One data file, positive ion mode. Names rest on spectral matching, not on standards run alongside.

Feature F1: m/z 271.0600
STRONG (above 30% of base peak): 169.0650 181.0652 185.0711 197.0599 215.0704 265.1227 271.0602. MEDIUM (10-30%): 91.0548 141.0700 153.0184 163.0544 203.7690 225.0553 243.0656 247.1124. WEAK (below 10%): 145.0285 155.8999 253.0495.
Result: Main product ions: 197.0599 C13H9O2+, 169.0650 C12H9O+. Composition C15H11O5+; not identified further. tR 5.4 min. Energy setting: 55.

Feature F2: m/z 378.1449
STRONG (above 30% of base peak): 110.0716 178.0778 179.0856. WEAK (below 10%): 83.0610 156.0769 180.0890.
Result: Fragments: 179.0856 C14H11+, 110.0716 C5H8N3+. Likely formula C21H19N3O4 ([M+H]+, ion C21H20N3O4+). tR 5.4 min. Energy setting: 55.
Chance of each structure for C21H19N3O4 [M+H]+: O=C(NC(Cc1cnc[nH]1)C(=O)O)OCC1c2ccccc2-c2ccccc21, p=55% | NC(Cc1cnc[nH]1)(C(=O)O)C(=O)OCC1c2ccccc2-c2ccccc21, p=4% | O=C(NC(Cc1ccn[nH]1)C(=O)O)OCC1c2ccccc2-c2ccccc21, p=4% | O=C(NC(Cn1cccn1)C(=O)O)OCC1c2ccccc2-c2ccccc21, p=3% | something else, p=34%

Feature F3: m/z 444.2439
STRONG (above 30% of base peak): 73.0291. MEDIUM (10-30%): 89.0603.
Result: Main product ions: 89.0603 C4H9O2+, 73.0291 C3H5O2+. Likely formula C18H34O11 ([M+NH4]+, ion C18H38NO11+). tR 5.4 min. Energy setting: 55.
Chance of each structure for C18H34O11 [M+NH4]+: O=C(O)CCOCCOCCOCCOCCOCCOCCOCCC(=O)O, p=15% | O=COCCOCCOCCOCCOCCOCCOCCOCCOC=O (in silico), p=14% | something else, p=71%

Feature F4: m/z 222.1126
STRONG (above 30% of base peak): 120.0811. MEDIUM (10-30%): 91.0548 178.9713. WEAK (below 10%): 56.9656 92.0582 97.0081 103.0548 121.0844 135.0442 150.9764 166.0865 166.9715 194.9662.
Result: Fragment formulas: 120.0811 C8H10N+, 103.0548 C8H7+, 91.0548 C7H7+. Likely formula C12H15NO3 ([M+H]+, ion C12H16NO3+). tR 5.4 min. Energy setting: 55.

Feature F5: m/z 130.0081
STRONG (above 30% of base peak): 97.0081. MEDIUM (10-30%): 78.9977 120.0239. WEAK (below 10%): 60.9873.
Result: Not annotated. tR 5.5 min. Energy setting: 55.

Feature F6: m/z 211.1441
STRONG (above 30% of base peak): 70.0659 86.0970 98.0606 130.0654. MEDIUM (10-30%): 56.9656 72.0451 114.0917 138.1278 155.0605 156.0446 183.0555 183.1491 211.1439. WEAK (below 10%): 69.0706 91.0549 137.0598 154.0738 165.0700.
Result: Peaks explained: 98.0606 C5H8NO+, 86.0970 C5H12N+, 70.0659 C4H8N+. C11H18N2O2, [M+H]+: Cyclo(proline-leucine) or an isomer (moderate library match). CC(C)CC1NC(=O)C2CCCN2C1=O. tR 5.6 min. Energy setting: 55.

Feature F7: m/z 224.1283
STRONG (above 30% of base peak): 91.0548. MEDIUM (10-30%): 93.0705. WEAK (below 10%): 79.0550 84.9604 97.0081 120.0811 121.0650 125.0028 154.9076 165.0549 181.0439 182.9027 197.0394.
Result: Fragments: 120.0811 C8H10N+, 93.0705 C7H9+, 91.0548 C7H7+, 79.0550 C6H7+. Composition C12H18NO3+; not identified further. tR 5.6 min. Energy setting: 55.

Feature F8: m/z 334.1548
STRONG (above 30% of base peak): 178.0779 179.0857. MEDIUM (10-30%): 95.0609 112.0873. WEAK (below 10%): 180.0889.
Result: Fragment formulas: 179.0857 C14H11+, 112.0873 C5H10N3+, 95.0609 C5H7N2+. Likely formula C20H19N3O2 ([M+H]+, ion C20H20N3O2+). Likely class: Fluorenes. tR 5.7 min. Energy setting: 55.
Chance of each structure for C20H19N3O2 [M+H]+: O=C(NCCc1cnc[nH]1)OCC1c2ccccc2-c2ccccc21, p=30% | something else, p=70%

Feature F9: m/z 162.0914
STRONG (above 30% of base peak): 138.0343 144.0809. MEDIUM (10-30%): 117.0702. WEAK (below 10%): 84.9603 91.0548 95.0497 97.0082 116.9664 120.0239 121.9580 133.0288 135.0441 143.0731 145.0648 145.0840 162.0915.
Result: Main product ions: 144.0809 C10H10N+, 117.0702 C9H9+, 95.0497 C6H7O+. Likely formula C10H11NO ([M+H]+, ion C10H12NO+). tR 5.7 min. Energy setting: 55.
Chance of each structure for C10H11NO [M+H]+: Indole-3-ethanol, OCCc1c[nH]c2ccccc12, p=10% | Dereplicator Identification - Pediculine, CC1C=C(CO)c2ccncc21, p=6% | something else, p=84%

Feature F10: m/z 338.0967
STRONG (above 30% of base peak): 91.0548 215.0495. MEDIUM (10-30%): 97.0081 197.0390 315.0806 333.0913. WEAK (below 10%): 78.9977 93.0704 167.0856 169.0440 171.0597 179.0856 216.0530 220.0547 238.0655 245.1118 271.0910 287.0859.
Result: Ion C15H17FN3O3S+; neutral C15H16FN3O3S, RDBE 9; structure open. tR 5.7 min. Energy setting: 55.

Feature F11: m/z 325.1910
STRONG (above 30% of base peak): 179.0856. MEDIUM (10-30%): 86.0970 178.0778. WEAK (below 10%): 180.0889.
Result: Composition C20H25N2O2+; not identified further. tR 5.8 min. Energy setting: 55.

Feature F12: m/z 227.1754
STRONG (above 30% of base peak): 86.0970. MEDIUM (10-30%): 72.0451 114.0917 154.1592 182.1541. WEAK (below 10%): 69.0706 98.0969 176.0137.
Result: Fragments: 114.0917 C6H12NO+, 86.0970 C5H12N+. Composition C12H23N2O2+; not identified further. tR 5.8 min. Energy setting: 55.

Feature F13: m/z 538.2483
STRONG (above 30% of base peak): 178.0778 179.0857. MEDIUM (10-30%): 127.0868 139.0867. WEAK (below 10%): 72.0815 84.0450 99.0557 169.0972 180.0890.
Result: Best formula C27H33FN7O2P as [M+H]+; not identified further. tR 5.9 min. Energy setting: 55.

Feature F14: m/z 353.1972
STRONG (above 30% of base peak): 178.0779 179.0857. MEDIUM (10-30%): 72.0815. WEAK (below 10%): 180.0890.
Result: Assigned ions: 179.0857 C14H11+, 72.0815 C4H10N+. Likely formula C20H24N4O2 ([M+H]+, ion C20H25N4O2+). tR 5.9 min. Energy setting: 55.
Chance of each structure for C20H24N4O2 [M+H]+: N=C(N)NCCCCNC(=O)OCC1c2ccccc2-c2ccccc21 (in silico), p=22% | something else, p=78%

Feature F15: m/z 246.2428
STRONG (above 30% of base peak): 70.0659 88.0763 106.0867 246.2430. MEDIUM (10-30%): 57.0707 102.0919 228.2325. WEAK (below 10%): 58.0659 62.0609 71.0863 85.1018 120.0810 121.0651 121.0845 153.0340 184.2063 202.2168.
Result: Fragments: 228.2325 C14H30NO+, 57.0707 C4H9+. Composition C14H32NO2+; not identified further. tR 5.9 min. Energy setting: 55.

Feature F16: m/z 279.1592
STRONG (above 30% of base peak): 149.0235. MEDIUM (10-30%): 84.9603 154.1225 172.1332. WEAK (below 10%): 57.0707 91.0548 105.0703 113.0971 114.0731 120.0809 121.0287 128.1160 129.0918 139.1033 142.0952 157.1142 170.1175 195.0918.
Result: Fragments: 149.0235 C8H5O3+, 121.0287 C7H5O2+, 113.0971 C7H13O+, 105.0703 C8H9+, 91.0548 C7H7+, 57.0707 C4H9+. Composition C16H23O4+; not identified further. Likely class: Benzene and substituted derivatives. tR 6.0 min. Energy setting: 55.
Chance of each structure for C16H22O4 [M+H]+: O=C1CCC2(CC1)OOC1(O2)C2CC3CC(C2)CC1C3, p=6% | Dibutyl phthalate, CCCCOC(=O)c1ccccc1C(=O)OCCCC, p=5% | something else, p=89%

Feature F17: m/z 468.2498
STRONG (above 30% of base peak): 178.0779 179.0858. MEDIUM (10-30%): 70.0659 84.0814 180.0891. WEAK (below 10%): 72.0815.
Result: Peaks explained: 179.0858 C14H11+, 84.0814 C5H10N+. Composition C26H34N3O5+; not identified further. tR 6.0 min. Energy setting: 55.

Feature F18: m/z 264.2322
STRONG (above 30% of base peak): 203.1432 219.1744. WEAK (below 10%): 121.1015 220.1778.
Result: Main product ions: 219.1744 C15H23O+, 121.1015 C9H13+. Composition C17H30NO+; not identified further. tR 6.0 min. Energy setting: 55.

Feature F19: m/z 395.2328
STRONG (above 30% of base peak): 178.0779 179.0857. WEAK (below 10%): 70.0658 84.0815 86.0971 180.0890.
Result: Fragments: 179.0857 C14H11+, 86.0971 C5H12N+, 84.0815 C5H10N+. Composition C24H31N2O3+; not identified further. tR 6.0 min. Energy setting: 55.

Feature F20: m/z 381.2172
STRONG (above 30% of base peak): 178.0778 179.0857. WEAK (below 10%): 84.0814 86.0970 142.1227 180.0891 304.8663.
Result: Fragment formulas: 179.0857 C14H11+, 142.1227 C8H16NO+, 86.0970 C5H12N+. Likely formula C23H28N2O3 ([M+H]+, ion C23H29N2O3+). tR 6.0 min. Energy setting: 55.
Chance of each structure for C23H28N2O3 [M+H]+: CCC(=O)NCCCCCNC(=O)OCC1c2ccccc2-c2ccccc21 (in silico), p=21% | something else, p=79%

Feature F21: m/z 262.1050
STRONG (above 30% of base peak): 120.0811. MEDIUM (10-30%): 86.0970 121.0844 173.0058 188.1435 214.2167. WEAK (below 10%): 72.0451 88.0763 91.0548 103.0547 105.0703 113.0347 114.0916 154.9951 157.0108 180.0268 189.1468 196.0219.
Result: Likely formula C12H17NO4 ([M+Na]+, ion C12H17NNaO4+). Another ion of the same compound would help confirm this. tR 6.1 min. Energy setting: 55.

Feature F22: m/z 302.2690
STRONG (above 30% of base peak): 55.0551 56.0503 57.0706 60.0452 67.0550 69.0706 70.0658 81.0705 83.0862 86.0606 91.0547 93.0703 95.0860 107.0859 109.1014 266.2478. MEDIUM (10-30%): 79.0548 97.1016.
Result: Fragments: 95.0860 C7H11+, 81.0705 C6H9+. Likely formula C17H35NO3 ([M+H]+, ion C17H36NO3+). tR 6.1 min. Energy setting: 55.

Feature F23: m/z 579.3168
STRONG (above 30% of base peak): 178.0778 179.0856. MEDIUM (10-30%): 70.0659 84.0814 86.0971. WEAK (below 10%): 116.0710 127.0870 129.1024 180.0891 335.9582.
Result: Fragment formulas: 179.0856 C14H11+, 116.0710 C5H10NO2+, 86.0971 C5H12N+, 84.0814 C5H10N+, 70.0659 C4H8N+. Likely formula C32H42N4O6 ([M+H]+, ion C32H43N4O6+). tR 6.1 min. Energy setting: 55.

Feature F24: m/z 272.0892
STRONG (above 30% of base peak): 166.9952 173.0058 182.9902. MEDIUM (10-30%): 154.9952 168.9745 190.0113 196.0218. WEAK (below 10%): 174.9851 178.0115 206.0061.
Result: No confident match or formula. tR 6.1 min. Energy setting: 55.

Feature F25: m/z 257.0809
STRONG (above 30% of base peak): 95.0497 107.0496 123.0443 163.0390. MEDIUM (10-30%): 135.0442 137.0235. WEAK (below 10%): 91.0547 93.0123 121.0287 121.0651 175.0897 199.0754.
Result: Peaks explained: 123.0443 C7H7O2+, 107.0496 C7H7O+, 95.0497 C6H7O+. Neutral formula C15H12O4 ([M+H]+); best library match Dihydrodaidzein, SMILES O=C1c2ccc(O)cc2OCC1c1ccc(O)cc1. tR 6.1 min. Energy setting: 55.

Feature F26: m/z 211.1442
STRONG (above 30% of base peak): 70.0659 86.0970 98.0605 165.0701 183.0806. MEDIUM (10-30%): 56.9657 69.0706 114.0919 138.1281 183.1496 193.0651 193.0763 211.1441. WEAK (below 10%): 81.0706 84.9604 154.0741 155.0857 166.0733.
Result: Fragment formulas: 86.0970 C5H12N+, 70.0659 C4H8N+. Composition C11H19N2O2+; not identified further. Likely class: Carboxylic acids and derivatives. tR 6.2 min. Energy setting: 55.
Chance of each structure for C11H18N2O2 [M+H]+: Cyclo(proline-leucine), CC(C)CC1NC(=O)C2CCCN2C1=O, p=21% | something else, p=79%

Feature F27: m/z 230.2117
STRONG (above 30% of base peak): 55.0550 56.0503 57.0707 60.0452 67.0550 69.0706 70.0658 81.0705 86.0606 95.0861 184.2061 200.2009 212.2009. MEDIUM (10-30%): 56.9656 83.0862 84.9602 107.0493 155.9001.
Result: Fragment formulas: 200.2009 C12H26NO+, 56.0503 C3H6N+. Composition C13H28NO2+; not identified further. tR 6.2 min. Energy setting: 55.

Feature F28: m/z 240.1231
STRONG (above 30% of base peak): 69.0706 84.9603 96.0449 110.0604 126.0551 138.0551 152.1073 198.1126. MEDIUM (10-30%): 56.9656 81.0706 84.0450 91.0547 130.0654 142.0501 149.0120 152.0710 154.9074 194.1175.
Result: Peaks explained: 198.1126 C10H16NO3+, 152.1073 C9H14NO+, 96.0449 C5H6NO+. Likely formula C12H17NO4 ([M+H]+, ion C12H18NO4+). tR 6.2 min. Energy setting: 55.

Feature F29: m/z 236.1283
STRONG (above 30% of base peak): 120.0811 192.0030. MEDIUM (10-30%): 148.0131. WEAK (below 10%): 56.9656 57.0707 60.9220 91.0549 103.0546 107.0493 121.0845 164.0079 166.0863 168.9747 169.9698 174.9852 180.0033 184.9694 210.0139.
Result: Peaks explained: 166.0863 C9H12NO2+, 120.0811 C8H10N+, 91.0549 C7H7+. Likely formula C13H17NO3 ([M+H]+, ion C13H18NO3+). Likely class: Carboxylic acids and derivatives. tR 6.2 min. Energy setting: 55.

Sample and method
Sample origin: Bacteroides fragilis
Instrument: Thermo Q-Exactive HF
Method: Fmoc-derivatization-LC-HRMS
Time: 24 h
Treatment: 13C-labelled inulin tracer
Material: microbial cells
Strain: ATCC 25285
Project: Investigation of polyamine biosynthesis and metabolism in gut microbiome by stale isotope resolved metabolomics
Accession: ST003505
